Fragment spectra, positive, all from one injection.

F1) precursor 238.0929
moz=202.986 | rel=20,
moz=185.046 | rel=65 | label=C8H9O5+ (loss of 2 H2O + NH3),
moz=164.070 | rel=125,
moz=159.054 | rel=24,
moz=158.054 | rel=23,
moz=157.050 | rel=999 | label=C7H9O4+ (loss of CH7NO3),
moz=157.014 | rel=54 | label=C6H5O5+ (loss of C2H11NO2),
moz=150.972 | rel=25,
moz=143.006 | rel=20,
moz=140.985 | rel=24,
moz=140.006 | rel=49,
moz=139.003 | rel=884,
moz=137.096 | rel=37,
moz=137.061 | rel=28,
moz=133.049 | rel=116 | label=C5H9O4+,
moz=130.021 | rel=29,
moz=129.055 | rel=32,
moz=129.019 | rel=355 | label=C5H5O4+,
moz=126.971 | rel=27,
moz=125.001 | rel=21,
moz=123.081 | rel=29,
moz=120.008 | rel=23,
moz=119.049 | rel=28,
moz=115.039 | rel=497 | label=C5H7O3+,
moz=115.002 | rel=24,
moz=112.010 | rel=25,
moz=111.008 | rel=461 | label=C5H3O3+,
moz=101.023 | rel=29,
moz=96.998 | rel=51,
moz=91.055 | rel=32,
moz=87.009 | rel=71 | label=C3H3O3+,
moz=68.998 | rel=76 | label=C3HO2+
What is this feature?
Ion C8H16NO7+, likely [M+NH4]+ of C8H12O7; structure open. It comes off at 0.7 min.
Chance of each structure for C8H12O7 [M+NH4]+: 2-(2-ethoxy-2-oxoethyl)-2-hydroxybutanedioic acid, CCOC(=O)CC(O)(CC(=O)O)C(=O)O 24%; 3-ethoxycarbonyl-3-hydroxypentanedioic acid, CCOC(=O)C(O)(CC(=O)O)CC(=O)O 6%; other 70%

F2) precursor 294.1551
moz=278.103 | rel=435,
moz=276.144 | rel=355 | label=C12H22NO6+ (loss of H2O),
moz=260.093 | rel=52,
moz=259.138 | rel=72,
moz=258.134 | rel=544 | label=C12H20NO5+ (loss of 2 H2O),
moz=234.077 | rel=239,
moz=231.142 | rel=139,
moz=230.139 | rel=999 | label=C11H20NO4+ (loss of CH2O2 + H2O),
moz=230.081 | rel=98,
moz=218.080 | rel=48,
moz=212.129 | rel=341 | label=C11H18NO3+ (loss of CH6O4),
moz=210.112 | rel=151,
moz=206.082 | rel=170 | label=C11H12NO3+ (loss of CH12O4),
moz=194.045 | rel=49,
moz=164.107 | rel=48 | label=C10H14NO+,
moz=164.070 | rel=113 | label=C9H10NO2+,
moz=162.057 | rel=55,
moz=161.069 | rel=190,
moz=156.065 | rel=58,
moz=144.102 | rel=79 | label=C7H14NO2+,
moz=143.058 | rel=123,
moz=137.060 | rel=55,
moz=132.101 | rel=69 | label=C6H14NO2+,
moz=130.050 | rel=109 | label=C5H8NO3+,
moz=128.107 | rel=122 | label=C7H14NO+,
moz=127.039 | rel=86 | label=C6H7O3+,
moz=126.055 | rel=48 | label=C6H8NO2+,
moz=115.076 | rel=133 | label=C6H11O2+,
moz=112.040 | rel=70 | label=C5H6NO2+,
moz=98.061 | rel=83 | label=C5H8NO+,
moz=97.029 | rel=114 | label=C5H5O2+,
moz=88.077 | rel=53 | label=C4H10NO+,
moz=88.041 | rel=76,
moz=87.045 | rel=190 | label=C4H7O2+,
moz=86.097 | rel=88 | label=C5H12N+,
moz=84.045 | rel=73 | label=C4H6NO+
Annotation?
Ion C12H24NO7+, likely [M+H]+ of C12H23NO7; structure open. It comes off at 0.3 min.
Chance of each structure for C12H23NO7 [M+H]+: CC(C)CC(NC(C=O)C(O)C(O)C(O)CO)C(=O)O 36%; CC(C)(C)C(N)C(=O)OCC(=O)C(O)C(O)C(O)CO 8%; other 56%

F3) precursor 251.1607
moz=251.158 | rel=109,
moz=234.137 | rel=72,
moz=217.127 | rel=57,
moz=216.124 | rel=999 | label=C10H18NO4+ (loss of H2O + NH3),
moz=215.139 | rel=110,
moz=199.116 | rel=65,
moz=198.113 | rel=841 | label=C10H16NO3+ (loss of 2 H2O + NH3),
moz=180.105 | rel=49,
moz=156.975 | rel=36,
moz=156.104 | rel=112,
moz=154.087 | rel=203 | label=C8H12NO2+ (loss of C2H11NO3),
moz=144.102 | rel=61 | label=C7H14NO2+,
moz=144.065 | rel=111,
moz=136.078 | rel=45,
moz=126.093 | rel=37,
moz=123.083 | rel=64,
moz=119.090 | rel=48,
moz=114.095 | rel=110,
moz=113.110 | rel=37,
moz=100.025 | rel=37,
moz=84.080 | rel=90 | label=C5H10N+,
moz=72.081 | rel=348 | label=C4H10N+,
moz=70.065 | rel=58 | label=C4H8N+
Identity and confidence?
Ion C10H23N2O5+, likely [M+H]+ of C10H22N2O5; structure open. Class: Organooxygen compounds. It comes off at 0.2 min.
Chance of each structure for C10H22N2O5 [M+H]+: NCCCCNCC(=O)C(O)C(O)C(O)CO (in silico) 10%; NCCCCNCC1(O)OCC(O)C(O)C1O (in silico) 6%; NCCCCNC(C=O)C(O)C(O)C(O)CO (in silico) 4%; other 80%

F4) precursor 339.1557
moz=324.144 | rel=106,
moz=321.148 | rel=20,
moz=304.118 | rel=38,
moz=292.118 | rel=49,
moz=201.103 | rel=51 | label=C12H13N2O+,
moz=174.078 | rel=66,
moz=172.075 | rel=40,
moz=163.076 | rel=42 | label=C10H11O2+,
moz=161.079 | rel=107,
moz=160.076 | rel=999 | label=C10H10NO+,
moz=156.068 | rel=20,
moz=145.065 | rel=25,
moz=132.101 | rel=57,
moz=132.082 | rel=37,
moz=86.098 | rel=44 | label=C5H12N+
Identity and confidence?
Ion C16H23N2O6+, likely [M+H]+ of C16H22N2O6; structure open. It comes off at 0.4 min.
Chance of each structure for C16H22N2O6 [M+H]+: Oc1ccc2[nH]cc(CCNCC3(O)OCC(O)C(O)C3O)c2c1 11%; OCC1OC(O)C(NCCc2c[nH]c3ccc(O)cc23)C(O)C1O (in silico) 4%; OCC1OC(NCCc2c[nH]c3ccc(O)cc23)C(O)C(O)C1O (in silico) 4%; other 81%

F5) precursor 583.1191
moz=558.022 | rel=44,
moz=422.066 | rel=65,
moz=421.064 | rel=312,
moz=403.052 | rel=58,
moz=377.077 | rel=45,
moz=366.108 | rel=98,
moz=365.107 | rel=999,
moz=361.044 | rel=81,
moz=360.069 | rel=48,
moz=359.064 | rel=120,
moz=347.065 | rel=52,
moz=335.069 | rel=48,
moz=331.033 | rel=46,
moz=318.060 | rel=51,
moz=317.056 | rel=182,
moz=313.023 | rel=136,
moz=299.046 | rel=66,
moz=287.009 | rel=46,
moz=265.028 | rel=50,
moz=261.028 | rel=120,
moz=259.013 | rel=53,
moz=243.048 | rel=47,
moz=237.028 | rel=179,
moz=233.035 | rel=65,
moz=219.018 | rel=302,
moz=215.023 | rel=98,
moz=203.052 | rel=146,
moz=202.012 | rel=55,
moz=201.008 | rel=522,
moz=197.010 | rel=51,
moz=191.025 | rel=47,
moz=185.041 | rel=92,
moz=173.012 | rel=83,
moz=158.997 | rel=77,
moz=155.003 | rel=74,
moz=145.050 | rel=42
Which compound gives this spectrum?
Not annotated. It comes off at 0.7 min.

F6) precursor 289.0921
moz=200.086 | rel=27,
moz=186.971 | rel=28,
moz=186.079 | rel=22,
moz=174.969 | rel=23,
moz=172.089 | rel=30,
moz=169.053 | rel=20,
moz=145.050 | rel=22,
moz=137.058 | rel=28,
moz=135.045 | rel=22,
moz=130.051 | rel=189,
moz=128.042 | rel=59,
moz=127.039 | rel=999 | label=C6H7O3+,
moz=123.044 | rel=38,
moz=110.032 | rel=23,
moz=109.029 | rel=737 | label=C6H5O2+,
moz=99.044 | rel=248 | label=C5H7O2+,
moz=98.985 | rel=55,
moz=98.035 | rel=20,
moz=97.029 | rel=92 | label=C5H5O2+,
moz=86.096 | rel=32,
moz=85.030 | rel=96,
moz=84.045 | rel=102,
moz=81.034 | rel=122 | label=C5H5O+,
moz=69.034 | rel=24
Which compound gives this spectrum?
Ion formula C12H17O8+; adduct and structure open. It comes off at 0.3 min.

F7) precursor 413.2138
moz=413.212 | rel=163 | label=C16H33N2O10+ (precursor),
moz=395.203 | rel=44 | label=C16H31N2O9+ (loss of H2O),
moz=377.193 | rel=57 | label=C16H29N2O8+ (loss of 2 H2O),
moz=341.174 | rel=29,
moz=293.170 | rel=21,
moz=235.136 | rel=53,
moz=234.135 | rel=348 | label=C10H20NO5+,
moz=232.118 | rel=52,
moz=218.132 | rel=24,
moz=217.128 | rel=146,
moz=216.124 | rel=999 | label=C10H18NO4+,
moz=214.106 | rel=40,
moz=198.113 | rel=252 | label=C10H16NO3+,
moz=144.098 | rel=29,
moz=114.091 | rel=29,
moz=84.082 | rel=59 | label=C5H10N+
Which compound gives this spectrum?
Ion C16H33N2O10+, likely [M+H]+ of C16H32N2O10; structure open. Class: Organooxygen compounds. It comes off at 0.2 min.
Chance of each structure for C16H32N2O10 [M+H]+: O=C(CNCCCCNCC(=O)C(O)C(O)C(O)CO)C(O)C(O)C(O)CO (in silico) 6%; OC1COC(O)(CNCCCCNCC2(O)OCC(O)C(O)C2O)C(O)C1O (in silico) 5%; other 89%

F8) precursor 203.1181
moz=187.094 | rel=62,
moz=186.092 | rel=618 | label=C12H12NO+ (loss of NH3),
moz=185.082 | rel=67,
moz=184.075 | rel=129,
moz=175.096 | rel=151,
moz=174.092 | rel=987 | label=C11H12NO+ (loss of CH3N),
moz=173.081 | rel=30,
moz=172.072 | rel=68,
moz=171.067 | rel=270,
moz=170.061 | rel=162,
moz=169.087 | rel=44,
moz=168.080 | rel=48,
moz=167.071 | rel=44,
moz=161.080 | rel=43,
moz=160.073 | rel=196,
moz=159.068 | rel=999 | label=C10H9NO+•,
moz=158.095 | rel=42,
moz=158.070 | rel=55,
moz=157.086 | rel=62,
moz=156.174 | rel=39,
moz=156.080 | rel=91,
moz=154.065 | rel=91 | label=C11H8N+ (loss of CH7NO),
moz=146.097 | rel=90 | label=C10H12N+ (loss of C2H3NO),
moz=146.060 | rel=122 | label=C9H8NO+ (loss of C3H7N),
moz=144.057 | rel=36,
moz=143.072 | rel=57,
moz=141.071 | rel=102 | label=C11H9+ (loss of CH6N2O),
moz=139.006 | rel=38,
moz=133.054 | rel=52,
moz=132.080 | rel=38,
moz=132.061 | rel=40,
moz=131.074 | rel=71,
moz=130.065 | rel=76 | label=C9H8N+ (loss of C3H7NO),
moz=129.070 | rel=68 | label=C10H9+ (loss of C2H6N2O),
moz=115.053 | rel=35,
moz=69.000 | rel=41
Annotation?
Ion C12H15N2O+, likely [M+H]+ of C12H14N2O; structure open. It comes off at 0.6 min.
Chance of each structure for C12H14N2O [M+H]+: 1-methyl-2,3,4,9-tetrahydro-1H-pyrido[3,4-b]indol-6-ol, CC1NCCc2c1[nH]c1ccc(O)cc21 24%; Tetrahydroharmol, CC1NCCc2c1[nH]c1cc(O)ccc21 13%; 1,2,3,4,5,6-hexahydroazepino[4,5-b]indol-10-ol, Oc1cccc2[nH]c3c(c12)CCNCC3 3%; other 60%

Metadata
Source given for the study: food metagenome
MS platform: maXis
Preparation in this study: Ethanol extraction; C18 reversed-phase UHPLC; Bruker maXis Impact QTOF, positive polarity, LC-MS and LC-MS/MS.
Extract: ethanol
Material: food
Setting: Amazon food
Method: C18 RP-UHPLC, maXis Impact, positive mode
Food: Plantain
Project: UrbanizationGradient Foods
Keywords: food, amazon
